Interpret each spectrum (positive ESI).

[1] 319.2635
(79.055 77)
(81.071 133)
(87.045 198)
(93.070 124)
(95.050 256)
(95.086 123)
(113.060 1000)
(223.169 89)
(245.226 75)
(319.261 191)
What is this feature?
Composition C21H35O2+; not identified further. Estimated probability 1.00. It comes off at 4.9 min.
Annotated peaks: 79.055 C6H7+; 81.071 C6H9+; 87.045 C4H7O2+; 93.070 C7H9+; 95.050 C6H7O+; 95.086 C7H11+; 113.060 C6H9O2+; 319.261 precursor

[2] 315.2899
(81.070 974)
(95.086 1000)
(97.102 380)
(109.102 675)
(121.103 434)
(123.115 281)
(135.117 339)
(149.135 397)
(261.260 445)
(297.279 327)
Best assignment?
Likely formula C19H38O3 ([M+H]+, ion C19H39O3+). Estimated probability 0.91. It comes off at 5.0 min.
Annotated peaks: 81.070 C6H9+; 95.086 C7H11+; 97.102 C7H13+; 109.102 C8H13+; 135.117 C10H15+

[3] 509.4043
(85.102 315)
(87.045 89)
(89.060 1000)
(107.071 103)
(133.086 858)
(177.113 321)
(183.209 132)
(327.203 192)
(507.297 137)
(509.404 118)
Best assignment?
Likely formula C27H56O8 ([M+H]+, ion C27H57O8+). Likely class: Organooxygen compounds. Estimated probability 0.95. It comes off at 5.0 min.
Annotated peaks: 85.102 C6H13+; 87.045 C4H7O2+; 107.071 C4H11O3+; 327.203 C14H31O8+; 509.404 precursor
Candidates for C27H56O8 [M+H]+, with the chance of each: CCCCCCCCCCCCCOCCOCCOCCOCCOCCOCCOCCO, p=13%; CC(C)CCCCCCCCCCOCCOCCOCCOCCOCCOCCOCCO, p=9%; not listed, p=78%

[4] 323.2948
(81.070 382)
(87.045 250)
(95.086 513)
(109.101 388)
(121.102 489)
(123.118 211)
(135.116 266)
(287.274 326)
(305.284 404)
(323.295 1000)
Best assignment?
Composition C21H39O2+; not identified further. Estimated probability 0.99. It comes off at 5.1 min.
Annotated peaks: 81.070 C6H9+; 87.045 C4H7O2+; 95.086 C7H11+; 109.101 C8H13+; 121.102 C9H13+; 123.118 C9H15+; 135.116 C10H15+; 287.274 C21H35+ (loss of 2 H2O); 323.295 precursor

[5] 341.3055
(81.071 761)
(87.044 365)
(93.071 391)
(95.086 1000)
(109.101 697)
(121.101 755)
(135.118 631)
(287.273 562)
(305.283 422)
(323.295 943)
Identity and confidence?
Likely formula C21H40O3 ([M+H]+, ion C21H41O3+). Estimated probability 0.98. It comes off at 5.1 min.
Annotated peaks: 81.071 C6H9+; 87.044 C4H7O2+; 93.071 C7H9+; 95.086 C7H11+; 109.101 C8H13+; 121.101 C9H13+; 135.118 C10H15+; 323.295 C21H39O2+ (loss of H2O)
Candidates for C21H40O3 [M+H]+, with the chance of each: henicosa-12,15-diene-1,2,4-triol, CCCCCC=CCC=CCCCCCCCC(O)CC(O)CO, p=27%; henicosa-12,15-diene-1,2,3-triol, CCCCCC=CCC=CCCCCCCCCC(O)C(O)CO, p=5%; not listed, p=68%

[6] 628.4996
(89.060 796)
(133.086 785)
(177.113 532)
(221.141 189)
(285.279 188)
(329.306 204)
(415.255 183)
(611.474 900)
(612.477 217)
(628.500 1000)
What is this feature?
Composition C32H70NO10+; not identified further. Likely class: Organooxygen compounds. Estimated probability 0.98. It comes off at 5.2 min.
Annotated peaks: 89.060 C4H9O2+; 133.086 C6H13O3+; 177.113 C8H17O4+; 221.141 C13H19NO2+•; 285.279 C18H37O2+; 329.306 C20H41O3+; 415.255 C18H39O10+; 611.474 C32H67O10+ (loss of NH3); 628.500 precursor

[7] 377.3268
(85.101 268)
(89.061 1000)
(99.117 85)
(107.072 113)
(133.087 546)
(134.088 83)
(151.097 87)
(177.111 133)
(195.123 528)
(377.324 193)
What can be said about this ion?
Likely formula C21H44O5 ([M+H]+, ion C21H45O5+). Estimated probability 0.98. It comes off at 5.2 min.
Annotated peaks: 85.101 C6H13+; 99.117 C7H15+; 151.097 C6H15O4+; 195.123 C8H19O5+; 377.324 precursor
Candidates for C21H44O5 [M+H]+, with the chance of each: 2-[2-[2-(2-tridecoxyethoxy)ethoxy]ethoxy]ethanol, CCCCCCCCCCCCCOCCOCCOCCOCCO, p=43%; 2-[2-[2-[2-(11-methyldodecoxy)ethoxy]ethoxy]ethoxy]ethanol, CC(C)CCCCCCCCCCOCCOCCOCCOCCO, p=5%; not listed, p=52%

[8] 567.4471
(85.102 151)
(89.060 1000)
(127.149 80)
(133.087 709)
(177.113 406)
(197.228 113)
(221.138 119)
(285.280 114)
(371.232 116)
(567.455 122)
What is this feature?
Likely formula C30H62O9 ([M+H]+, ion C30H63O9+). Estimated probability 0.95. It comes off at 5.2 min.
Annotated peaks: 85.102 C6H13+; 89.060 C4H9O2+; 127.149 C9H19+; 133.087 C6H13O3+; 177.113 C8H17O4+; 285.280 C18H37O2+; 567.455 precursor
Candidates for C30H62O9 [M+H]+, with the chance of each: CCCCCCCCCCCCCCOCCOCCOCCOCCOCCOCCOCCOCCO, p=49%; not listed, p=51%

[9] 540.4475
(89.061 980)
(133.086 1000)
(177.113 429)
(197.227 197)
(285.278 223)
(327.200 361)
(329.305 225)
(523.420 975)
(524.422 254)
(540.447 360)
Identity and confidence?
Composition C28H62NO8+; not identified further. This ion alone may not settle the call. Estimated probability 0.90. It comes off at 5.3 min.
Annotated peaks: 197.227 C14H29+; 540.447 precursor

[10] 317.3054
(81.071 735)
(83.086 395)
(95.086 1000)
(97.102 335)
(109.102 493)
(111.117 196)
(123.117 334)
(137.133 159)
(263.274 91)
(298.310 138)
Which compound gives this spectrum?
Likely formula C19H40O3 ([M+H]+, ion C19H41O3+). Estimated probability 0.99. It comes off at 5.4 min.
Annotated peaks: 81.071 C6H9+; 83.086 C6H11+; 95.086 C7H11+; 97.102 C7H13+; 109.102 C8H13+; 111.117 C8H15+; 123.117 C9H15+; 137.133 C10H17+; 263.274 C19H35+ (loss of 3 H2O)

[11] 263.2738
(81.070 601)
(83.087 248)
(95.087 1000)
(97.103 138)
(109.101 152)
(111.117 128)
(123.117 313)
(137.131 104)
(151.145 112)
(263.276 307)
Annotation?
Composition C19H35+; not identified further. This ion alone may not settle the call. Estimated probability 0.96. It comes off at 5.4 min.
Annotated peaks: 81.070 C6H9+; 95.087 C7H11+; 109.101 C8H13+; 111.117 C8H15+; 123.117 C9H15+; 263.276 precursor

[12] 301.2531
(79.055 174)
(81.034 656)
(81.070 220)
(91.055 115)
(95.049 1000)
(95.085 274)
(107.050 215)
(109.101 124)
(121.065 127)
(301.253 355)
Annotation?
Composition C21H33O+; not identified further. Estimated probability 0.99. It comes off at 5.5 min.
Annotated peaks: 79.055 C6H7+; 81.034 C5H5O+; 81.070 C6H9+; 91.055 C7H7+; 95.049 C6H7O+; 95.085 C7H11+; 107.050 C7H7O+; 109.101 C8H13+; 121.065 C8H9O+; 301.253 precursor
Candidates, with the chance of each: 2-[(1E,8Z,11Z)-heptadeca-1,8,11-trienyl]furan, CCCCCC=CCC=CCCCCCC=Cc1ccco1 as [M+H]+, p=44%; 1,4-Epoxy-16-hydroxyheneicos-1,3,12,14-tetraene, CCCCCC(O)C=CC=CCCCCCCCc1ccco1 as [M+H-H2O]+, p=9%; not listed, p=47%

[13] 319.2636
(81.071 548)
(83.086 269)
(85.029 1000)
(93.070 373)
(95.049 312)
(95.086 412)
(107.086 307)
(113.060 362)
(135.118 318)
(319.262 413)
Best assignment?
Composition C21H35O2+; not identified further. Estimated probability 1.00. It comes off at 5.7 min.
Annotated peaks: 81.071 C6H9+; 83.086 C6H11+; 85.029 C4H5O2+; 93.070 C7H9+; 95.049 C6H7O+; 95.086 C7H11+; 107.086 C8H11+; 113.060 C6H9O2+; 135.118 C10H15+; 319.262 precursor
Candidates for C21H34O2 [M+H]+, with the chance of each: 1-Hydroxy-2,5,12,15-heneicosatetraen-4-one, CCCCCC=CCC=CCCCCCC=CC(=O)C=CCO, p=26%; henicosa-12,15,18-triene-2,4-dione, CCC=CCC=CCC=CCCCCCCCC(=O)CC(C)=O, p=5%; not listed, p=69%

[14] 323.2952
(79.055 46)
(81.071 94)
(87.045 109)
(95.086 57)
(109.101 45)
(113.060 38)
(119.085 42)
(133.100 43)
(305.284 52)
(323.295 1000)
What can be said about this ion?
Composition C21H39O2+; not identified further. Estimated probability 0.99. It comes off at 5.7 min.
Annotated peaks: 79.055 C6H7+; 81.071 C6H9+; 87.045 C4H7O2+; 95.086 C7H11+; 109.101 C8H13+; 113.060 C6H9O2+; 119.085 C9H11+; 323.295 precursor

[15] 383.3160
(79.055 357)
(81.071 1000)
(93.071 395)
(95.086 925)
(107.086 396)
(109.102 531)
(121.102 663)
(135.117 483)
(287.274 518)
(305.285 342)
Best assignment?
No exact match. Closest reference: Avocadene 2-acetate, C=CCCCCCCCCCCCC(O)CC(CO)OC(C)=O ([M+H]+ 329.2686), shifted by +54.0470 (+C4H6). So [M+H]+ of C23H42O4. The link is tentative. It comes off at 5.7 min.
Annotated peaks: 79.055 C6H7+; 81.071 C6H9+; 93.071 C7H9+; 95.086 C7H11+; 107.086 C8H11+; 109.102 C8H13+; 121.102 C9H13+; 135.117 C10H15+; 287.274 C21H35+ (loss of C2H8O4); 305.285 C21H37O+ (loss of C2H6O3)

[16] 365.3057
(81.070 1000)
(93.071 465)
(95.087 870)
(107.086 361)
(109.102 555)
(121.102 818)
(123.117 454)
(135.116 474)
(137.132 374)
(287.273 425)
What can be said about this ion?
Composition C23H41O3+; not identified further. Estimated probability 1.00. It comes off at 5.7 min.
Annotated peaks: 81.070 C6H9+; 93.071 C7H9+; 107.086 C8H11+; 109.102 C8H13+; 121.102 C9H13+; 123.117 C9H15+; 137.132 C10H17+

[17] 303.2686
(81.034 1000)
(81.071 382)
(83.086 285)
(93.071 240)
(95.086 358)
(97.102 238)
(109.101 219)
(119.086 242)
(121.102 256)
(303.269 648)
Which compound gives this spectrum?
Composition C21H35O+; not identified further. Estimated probability 1.00. It comes off at 5.8 min.
Annotated peaks: 81.034 C5H5O+; 81.071 C6H9+; 83.086 C6H11+; 93.071 C7H9+; 95.086 C7H11+; 97.102 C7H13+; 109.101 C8H13+; 119.086 C9H11+; 121.102 C9H13+; 303.269 precursor

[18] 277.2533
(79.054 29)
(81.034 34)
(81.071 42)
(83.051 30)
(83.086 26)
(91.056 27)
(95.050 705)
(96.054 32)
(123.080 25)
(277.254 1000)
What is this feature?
Composition C19H33O+; not identified further. Estimated probability 0.99. It comes off at 5.8 min.
Annotated peaks: 79.054 C6H7+; 81.034 C5H5O+; 95.050 C6H7O+; 277.254 precursor
Candidates for C19H32O [M+H]+, with the chance of each: 2-pentadec-14-enylfuran, C=CCCCCCCCCCCCCCc1ccco1, p=11%; not listed, p=89%

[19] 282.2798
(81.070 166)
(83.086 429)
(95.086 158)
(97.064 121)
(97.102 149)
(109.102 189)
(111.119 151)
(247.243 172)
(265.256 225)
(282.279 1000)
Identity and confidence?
Likely formula C18H35NO ([M+H]+, ion C18H36NO+). Estimated probability 0.93. It comes off at 5.9 min.
Annotated peaks: 81.070 C6H9+; 83.086 C6H11+; 95.086 C7H11+; 97.102 C7H13+; 109.102 C8H13+; 247.243 C18H31+ (loss of H2O + NH3); 282.279 precursor

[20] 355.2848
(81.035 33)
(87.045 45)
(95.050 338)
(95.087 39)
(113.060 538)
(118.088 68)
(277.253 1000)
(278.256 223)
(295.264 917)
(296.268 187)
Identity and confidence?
Likely formula C21H38O4 ([M+H]+, ion C21H39O4+). Estimated probability 0.97. It comes off at 5.9 min.
Annotated peaks: 87.045 C4H7O2+; 95.050 C6H7O+; 113.060 C6H9O2+; 277.253 C19H33O+ (loss of C2H6O3); 295.264 C19H35O2+ (loss of C2H4O2)
Candidates for C21H38O4 [M+H]+, with the chance of each: Persenone B, CCCCCCCCCCCCCC=CC(=O)CC(O)COC(C)=O, p=45%; C=CCCCCCCCC(O)C1CC(OC(C)=O)C(CCCCC)O1, p=3%; not listed, p=52%

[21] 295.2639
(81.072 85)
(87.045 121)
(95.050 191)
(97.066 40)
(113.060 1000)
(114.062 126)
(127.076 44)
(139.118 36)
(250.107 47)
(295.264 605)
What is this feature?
Composition C19H35O2+; not identified further. This ion alone may not settle the call. Estimated probability 0.97. It comes off at 5.9 min.
Annotated peaks: 87.045 C4H7O2+; 95.050 C6H7O+; 97.066 C6H9O+; 113.060 C6H9O2+; 127.076 C7H11O2+; 295.264 precursor

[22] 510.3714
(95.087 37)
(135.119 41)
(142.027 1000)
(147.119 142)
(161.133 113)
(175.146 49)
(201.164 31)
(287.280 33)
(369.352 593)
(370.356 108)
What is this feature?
Level 2: C29H52NO4P | [M+H]+ | CC(C)CCCC(C)C1CCC2C3CC=C4CC(OP(=O)(O)OCCN)CCC4(C)C3CCC12C. It comes off at 6.0 min.
Annotated peaks: 142.027 C2H9NO4P+; 161.133 C12H17+; 201.164 C15H21+; 369.352 C27H45+

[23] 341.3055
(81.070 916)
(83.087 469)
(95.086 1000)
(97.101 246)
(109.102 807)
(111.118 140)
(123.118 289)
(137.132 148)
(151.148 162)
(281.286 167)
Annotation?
Composition C21H41O3+; not identified further. Estimated probability 0.99. It comes off at 6.1 min.
Annotated peaks: 81.070 C6H9+; 83.087 C6H11+; 95.086 C7H11+; 97.101 C7H13+; 109.102 C8H13+; 111.118 C8H15+; 123.118 C9H15+; 151.148 C11H19+; 281.286 C19H37O+ (loss of C2H4O2)

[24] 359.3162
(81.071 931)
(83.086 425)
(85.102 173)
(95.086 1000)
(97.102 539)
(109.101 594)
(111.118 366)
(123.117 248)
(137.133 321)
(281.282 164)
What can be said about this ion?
Likely formula C21H42O4 ([M+H]+, ion C21H43O4+). Estimated probability 0.97. It comes off at 6.1 min.
Annotated peaks: 81.071 C6H9+; 83.086 C6H11+; 85.102 C6H13+; 95.086 C7H11+; 97.102 C7H13+; 109.101 C8H13+; 111.118 C8H15+; 123.117 C9H15+; 137.133 C10H17+
Candidates for C21H42O4 [M+H]+, with the chance of each: CCCCCCCCCCCCCCCC(O)CC(O)COC(C)=O (in silico), p=15%; not listed, p=85%

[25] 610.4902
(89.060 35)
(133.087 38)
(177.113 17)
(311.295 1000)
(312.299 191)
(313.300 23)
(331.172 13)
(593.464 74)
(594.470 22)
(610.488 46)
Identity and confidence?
Likely formula C32H64O9 ([M+NH4]+, ion C32H68NO9+). Likely class: Fatty Acyls. Estimated probability 0.96. It comes off at 6.3 min.
Annotated peaks: 311.295 C20H39O2+; 593.464 C32H65O9+ (loss of NH3); 610.488 precursor
Candidates for C32H64O9 [M+NH4]+, with the chance of each: CCCCCCCCCCCCCCCCCC(=O)OCCOCCOCCOCCOCCOCCOCCO, p=30%; not listed, p=70%

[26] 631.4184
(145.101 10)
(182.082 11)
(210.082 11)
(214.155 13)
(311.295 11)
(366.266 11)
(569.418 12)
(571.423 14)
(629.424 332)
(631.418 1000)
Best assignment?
Unassigned. It comes off at 6.4 min.

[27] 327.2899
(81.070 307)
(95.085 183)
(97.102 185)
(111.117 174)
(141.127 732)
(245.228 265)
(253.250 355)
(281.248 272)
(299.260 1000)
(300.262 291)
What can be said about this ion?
Likely formula C20H38O3 ([M+H]+, ion C20H39O3+). Estimated probability 0.96. It comes off at 6.4 min.
Annotated peaks: 81.070 C6H9+; 95.085 C7H11+; 97.102 C7H13+; 111.117 C8H15+; 141.127 C9H17O+; 245.228 C18H29+ (loss of C2H10O3); 281.248 C18H33O2+ (loss of C2H6O); 299.260 C18H35O3+ (loss of C2H4)
Candidates for C20H38O3 [M+H]+, with the chance of each: ethyl 10-oxooctadecanoate, CCCCCCCCC(=O)CCCCCCCCC(=O)OCC, p=25%; not listed, p=75%

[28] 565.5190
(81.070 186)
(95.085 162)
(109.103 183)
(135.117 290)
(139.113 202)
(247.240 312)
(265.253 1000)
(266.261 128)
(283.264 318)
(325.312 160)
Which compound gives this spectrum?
Composition C36H69O4+; not identified further. Estimated probability 1.00. It comes off at 6.7 min.
Annotated peaks: 81.070 C6H9+; 95.085 C7H11+; 135.117 C10H15+; 139.113 C9H15O+; 265.253 C18H33O+; 283.264 C18H35O2+; 325.312 C21H41O2+

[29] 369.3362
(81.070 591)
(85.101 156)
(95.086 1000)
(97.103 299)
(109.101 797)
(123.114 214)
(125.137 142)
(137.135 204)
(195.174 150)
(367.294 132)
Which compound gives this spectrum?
Composition C23H45O3+; not identified further. Estimated probability 0.99. It comes off at 6.9 min.
Annotated peaks: 81.070 C6H9+; 85.101 C6H13+; 95.086 C7H11+; 109.101 C8H13+; 195.174 C13H23O+

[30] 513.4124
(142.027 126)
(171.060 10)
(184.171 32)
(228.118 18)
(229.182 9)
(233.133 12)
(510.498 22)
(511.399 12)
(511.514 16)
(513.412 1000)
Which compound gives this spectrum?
Not annotated. It comes off at 7.0 min.

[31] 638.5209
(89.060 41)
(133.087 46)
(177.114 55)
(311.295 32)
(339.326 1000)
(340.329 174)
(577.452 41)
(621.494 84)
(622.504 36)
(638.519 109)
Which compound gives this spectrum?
Likely formula C34H68O9 ([M+NH4]+, ion C34H72NO9+). Estimated probability 0.95. It comes off at 7.0 min.
Annotated peaks: 339.326 C22H43O2+; 621.494 C34H69O9+ (loss of NH3); 638.519 precursor
Candidates for C34H68O9 [M+NH4]+, with the chance of each: CCCCCCCCCCCCCCCCCCCC(=O)OCCOCCOCCOCCOCCOCCOCCO (in silico), p=18%; CCCCCCCCC=CCCCCCCCCOCCOCCOCCOCCOCCOCCOCCOCCO, p=7%; not listed, p=75%

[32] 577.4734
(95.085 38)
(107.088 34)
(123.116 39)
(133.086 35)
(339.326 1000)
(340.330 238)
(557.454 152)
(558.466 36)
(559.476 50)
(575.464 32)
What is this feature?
Unknown. It comes off at 7.1 min.

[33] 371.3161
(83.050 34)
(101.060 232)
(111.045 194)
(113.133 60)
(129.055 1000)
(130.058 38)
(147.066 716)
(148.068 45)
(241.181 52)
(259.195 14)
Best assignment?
[M+H]+ of Di(2-ethylhexyl) adipate (C22H42O4); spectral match. CCCCC(CC)COC(=O)CCCCC(=O)OCC(CC)CCCC. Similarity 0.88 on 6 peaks. It comes off at 7.1 min.
Annotated peaks: 101.060 C5H9O2+; 111.045 C6H7O2+; 129.055 C6H9O3+; 147.066 C6H11O4+; 241.181 C14H25O3+

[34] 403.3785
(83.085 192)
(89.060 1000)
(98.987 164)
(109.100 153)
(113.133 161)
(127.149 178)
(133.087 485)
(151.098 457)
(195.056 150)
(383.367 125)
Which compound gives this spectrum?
Likely formula C24H50O4 ([M+H]+, ion C24H51O4+). Likely class: Organooxygen compounds. Estimated probability 0.94. It comes off at 7.3 min.
Annotated peaks: 113.133 C8H17+; 127.149 C9H19+; 151.098 C6H15O4+
Candidates for C24H50O4 [M+H]+, with the chance of each: 2-[2-(2-octadecoxyethoxy)ethoxy]ethanol, CCCCCCCCCCCCCCCCCCOCCOCCOCCO, p=38%; 1-[2-[2-(2-octoxyethoxy)ethoxy]ethoxy]decane, CCCCCCCCCCOCCOCCOCCOCCCCCCCC, p=6%; not listed, p=56%

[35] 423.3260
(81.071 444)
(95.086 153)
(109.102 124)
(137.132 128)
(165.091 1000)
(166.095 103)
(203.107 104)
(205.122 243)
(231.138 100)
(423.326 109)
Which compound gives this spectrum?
Composition C29H43O2+; not identified further. Estimated probability 1.00. It comes off at 7.9 min.
Annotated peaks: 81.071 C6H9+; 95.086 C7H11+; 109.102 C8H13+; 165.091 C10H13O2+; 203.107 C13H15O2+; 205.122 C13H17O2+; 231.138 C15H19O2+; 423.326 precursor
Candidates, with the chance of each: Vatiquinone, CC(C)=CCCC(C)=CCCC(C)=CCCC(C)(O)CCC1=C(C)C(=O)C(C)=C(C)C1=O as [M+H-H2O]+, p=30%; CC(C)=CCCC(C)=CC=CC(C)=CCCC1(C)CCc2c(C)c(O)c(C)c(C)c2O1 as [M+H]+, p=10%; not listed, p=60%

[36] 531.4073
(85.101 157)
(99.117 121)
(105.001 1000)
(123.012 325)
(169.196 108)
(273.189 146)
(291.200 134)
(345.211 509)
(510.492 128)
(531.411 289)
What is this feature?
[M+H]+ of C30H58O5S; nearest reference CCCCCCCCCCCCOC(=O)CCSCCC(=O)OCCCCCCC(O)CCCCC, or a close isomer. Branching and double-bond position are not determined by this spectrum. It comes off at 7.9 min.
Annotated peaks: 85.101 C6H13+; 99.117 C7H15+; 105.001 C3H5O2S+; 123.012 C3H7O3S+; 169.196 C12H25+; 273.189 C15H29O2S+; 291.200 C15H31O3S+; 345.211 C18H33O4S+; 531.411 precursor

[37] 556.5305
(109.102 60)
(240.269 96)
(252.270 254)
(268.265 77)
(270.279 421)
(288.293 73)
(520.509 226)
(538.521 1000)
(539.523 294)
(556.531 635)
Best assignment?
Likely formula C34H69NO4 ([M+H]+, ion C34H70NO4+). Estimated probability 0.98. It comes off at 8.0 min.
Annotated peaks: 109.102 C8H13+; 240.269 C16H34N+; 252.270 C17H34N+; 268.265 C17H34NO+; 270.279 C17H36NO+; 520.509 C34H66NO2+ (loss of 2 H2O); 538.521 C34H68NO3+ (loss of H2O); 556.531 precursor

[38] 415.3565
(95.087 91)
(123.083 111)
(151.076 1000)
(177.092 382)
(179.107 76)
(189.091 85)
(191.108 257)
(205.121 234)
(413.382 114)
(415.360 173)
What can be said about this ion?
Composition C28H47O2+; not identified further. Estimated probability 0.99. It comes off at 8.0 min.
Annotated peaks: 95.087 C7H11+; 151.076 C9H11O2+; 177.092 C11H13O2+; 179.107 C11H15O2+; 189.091 C12H13O2+; 191.108 C12H15O2+; 415.360 precursor
Candidates for C28H46O2 [M+H]+, with the chance of each: CC(C)=CCCC(C)CCCC(C)CCCC1(C)CCc2cc(O)c(C)c(C)c2O1, p=14%; CC(C)=CCCC(C)CCCC(C)CCCC1(C)CCc2c(C)c(O)cc(C)c2O1, p=7%; not listed, p=79%

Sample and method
Organism or sample type: Homo sapiens
MS platform: maXis
Preparation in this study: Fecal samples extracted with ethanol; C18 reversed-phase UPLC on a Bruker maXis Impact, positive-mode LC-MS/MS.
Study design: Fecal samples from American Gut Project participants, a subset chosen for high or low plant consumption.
Extract: ethanol
Material: feces
Method: C18 RP-UPLC, Bruker maXis Impact, positive mode
Title: AGP high/low plant consumption subset
